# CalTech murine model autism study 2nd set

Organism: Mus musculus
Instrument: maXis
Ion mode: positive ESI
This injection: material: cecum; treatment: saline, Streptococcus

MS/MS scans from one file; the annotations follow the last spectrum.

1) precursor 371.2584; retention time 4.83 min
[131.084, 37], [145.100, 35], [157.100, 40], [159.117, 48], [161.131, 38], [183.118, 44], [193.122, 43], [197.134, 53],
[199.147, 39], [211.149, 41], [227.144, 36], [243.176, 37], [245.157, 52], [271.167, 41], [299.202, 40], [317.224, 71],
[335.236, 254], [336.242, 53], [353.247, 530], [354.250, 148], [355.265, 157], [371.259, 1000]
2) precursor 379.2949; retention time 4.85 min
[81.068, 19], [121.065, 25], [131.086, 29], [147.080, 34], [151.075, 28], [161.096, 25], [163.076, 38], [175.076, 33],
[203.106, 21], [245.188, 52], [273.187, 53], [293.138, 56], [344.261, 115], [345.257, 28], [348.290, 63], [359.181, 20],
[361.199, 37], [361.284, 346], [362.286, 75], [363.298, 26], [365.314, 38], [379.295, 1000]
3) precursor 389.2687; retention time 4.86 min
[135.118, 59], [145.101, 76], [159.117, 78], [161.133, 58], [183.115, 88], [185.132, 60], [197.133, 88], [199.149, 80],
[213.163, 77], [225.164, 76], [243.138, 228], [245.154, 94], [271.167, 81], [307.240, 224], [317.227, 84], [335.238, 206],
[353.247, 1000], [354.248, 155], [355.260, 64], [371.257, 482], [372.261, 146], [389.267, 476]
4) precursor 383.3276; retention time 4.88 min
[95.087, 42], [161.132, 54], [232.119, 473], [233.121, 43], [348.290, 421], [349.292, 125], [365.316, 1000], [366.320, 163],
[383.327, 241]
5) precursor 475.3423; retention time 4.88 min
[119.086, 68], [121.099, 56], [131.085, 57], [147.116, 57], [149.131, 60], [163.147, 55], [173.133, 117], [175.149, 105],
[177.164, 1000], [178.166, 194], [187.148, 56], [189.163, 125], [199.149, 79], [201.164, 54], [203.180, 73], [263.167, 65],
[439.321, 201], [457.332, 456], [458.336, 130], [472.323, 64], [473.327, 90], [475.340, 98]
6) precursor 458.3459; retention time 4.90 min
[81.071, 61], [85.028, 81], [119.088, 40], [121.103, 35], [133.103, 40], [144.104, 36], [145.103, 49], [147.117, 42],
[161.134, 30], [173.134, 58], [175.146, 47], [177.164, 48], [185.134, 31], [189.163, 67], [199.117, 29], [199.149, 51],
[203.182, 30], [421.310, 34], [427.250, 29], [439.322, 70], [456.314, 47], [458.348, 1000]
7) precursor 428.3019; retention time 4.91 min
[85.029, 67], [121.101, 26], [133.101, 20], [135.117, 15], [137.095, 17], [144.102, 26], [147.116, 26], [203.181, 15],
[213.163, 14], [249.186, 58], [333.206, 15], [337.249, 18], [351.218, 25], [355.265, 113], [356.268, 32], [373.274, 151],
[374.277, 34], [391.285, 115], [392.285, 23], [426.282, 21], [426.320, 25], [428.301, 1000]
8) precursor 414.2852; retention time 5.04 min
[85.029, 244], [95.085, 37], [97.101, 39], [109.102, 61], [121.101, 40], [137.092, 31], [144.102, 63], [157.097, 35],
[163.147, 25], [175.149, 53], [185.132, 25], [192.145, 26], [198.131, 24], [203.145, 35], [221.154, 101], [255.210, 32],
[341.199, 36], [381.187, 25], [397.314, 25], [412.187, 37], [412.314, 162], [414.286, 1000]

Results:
1 (371.2584): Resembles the [M+H-H2O]+ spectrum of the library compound (CC(CCC(=O)O)C1CCC2C3CC(=O)C4CC(O)CCC4(C)C3CCC12C, m/z 373.2737); the precursor differs by -H2. Ion formula C24H35O3+. Treat the relationship as a lead only. May be an in-source fragment of 3.
Peak assignments: 157.100: C12H13+; 159.117: C12H15+; 183.118: C14H15+ (C10H20O3 lost); 197.134: C15H17+ (C9H18O3 lost); 199.147: C15H19+ (C9H16O3 lost); 211.149: C16H19+ (C8H16O3 lost); 227.144: C16H19O+ (C8H16O2 lost); 243.176: C17H23O+ (C7H12O2 lost); 335.236: C24H31O+ (2 H2O lost); 353.247: C24H33O2+ (H2O lost); 371.259: C24H35O3+ (precursor)
2 (379.2949): Best ion formula, uncertain: C22H39N2O3+.
Peak assignments: 121.065: C8H9O+; 131.086: C10H11+; 147.080: C10H11O+; 151.075: C9H11O2+; 161.096: C11H13O+; 163.076: C10H11O2+; 175.076: C11H11O2+; 203.106: C13H15O2+ (C9H24N2O lost); 245.188: C12H25N2O3+ (C10H14 lost); 344.261: C22H34NO2+ (H2O + NH3 lost); 361.284: C22H37N2O2+ (H2O lost); 379.295: C22H39N2O3+ (precursor)
3 (389.2687): Ion formula C24H37O4+; adduct and structure open. Class: Steroids and steroid derivatives.
Peak assignments: 135.118: C10H15+; 145.101: C11H13+; 159.117: C12H15+; 161.133: C12H17+; 185.132: C14H17+; 197.133: C15H17+ (C9H20O4 lost); 199.149: C15H19+ (C9H18O4 lost); 213.163: C16H21+ (C8H16O4 lost); 225.164: C17H21+ (C7H16O4 lost); 243.138: C16H19O2+ (C8H18O2 lost); 245.154: C16H21O2+ (C8H16O2 lost); 307.240: C23H31+ (CH6O4 lost); 317.227: C24H29+ (H8O4 lost); 335.238: C24H31O+ (3 H2O lost); 353.247: C24H33O2+ (2 H2O lost); 371.257: C24H35O3+ (H2O lost); 389.267: C24H37O4+ (precursor)
4 (383.3276): C22H43N2O3+; most likely C22H42N2O3 as [M+H]+. No structure assigned.
Peak assignments: 161.132: C12H17+; 348.290: C22H38NO2+ (H2O + NH3 lost); 365.316: C22H41N2O2+ (H2O lost); 383.327: C22H43N2O3+ (precursor)
5 (475.3423): C29H47O5+; most likely C29H46O5 as [M+H]+. No structure assigned.
Peak assignments: 119.086: C9H11+; 131.085: C10H11+; 147.116: C11H15+; 173.133: C13H17+; 175.149: C13H19+; 177.164: C13H21+; 187.148: C14H19+; 189.163: C14H21+; 199.149: C15H19+; 201.164: C15H21+; 203.180: C15H23+; 439.321: C29H43O3+ (2 H2O lost); 457.332: C29H45O4+ (H2O lost); 475.340: C29H47O5+ (precursor)
6 (458.3459): Lipid: CAR 18:1;O2 (C25H47NO6, [M+H]+).
Peak assignments: 81.071: C6H9+; 85.028: C4H5O2+; 147.117: C11H15+; 173.134: C13H17+; 177.164: C13H21+; 185.134: C14H17+; 189.163: C14H21+; 199.149: C15H19+; 458.348: C25H48NO6+ (precursor)
7 (428.3019): Level 3: CAR 16:2;O2 | C23H41NO6 | [M+H]+.
Peak assignments: 85.029: C4H5O2+; 121.101: C9H13+; 133.101: C10H13+; 135.117: C10H15+; 137.095: C9H13O+; 144.102: C7H14NO2+; 147.116: C11H15+; 203.181: C15H23+; 213.163: C16H21+; 249.186: C16H25O2+ (C7H17NO4 lost); 333.206: C20H29O4+ (C3H13NO2 lost); 351.218: C20H31O5+ (C3H11NO lost); 428.301: C23H42NO6+ (precursor)
8 (414.2852): [M+H]+ of CAR 15:2;O2, C22H39NO6 (rule-based lipid annotation). The places of the oxygens and of any double bond are not determined.
Peak assignments: 85.029: C4H5O2+; 95.085: C7H11+; 97.101: C7H13+; 109.102: C8H13+; 121.101: C9H13+; 144.102: C7H14NO2+; 175.149: C13H19+; 185.132: C14H17+; 203.145: C14H19O+; 221.154: C14H21O2+ (C8H19NO4 lost); 255.210: C19H27+ (C3H13NO6 lost); 414.286: C22H40NO6+ (precursor)
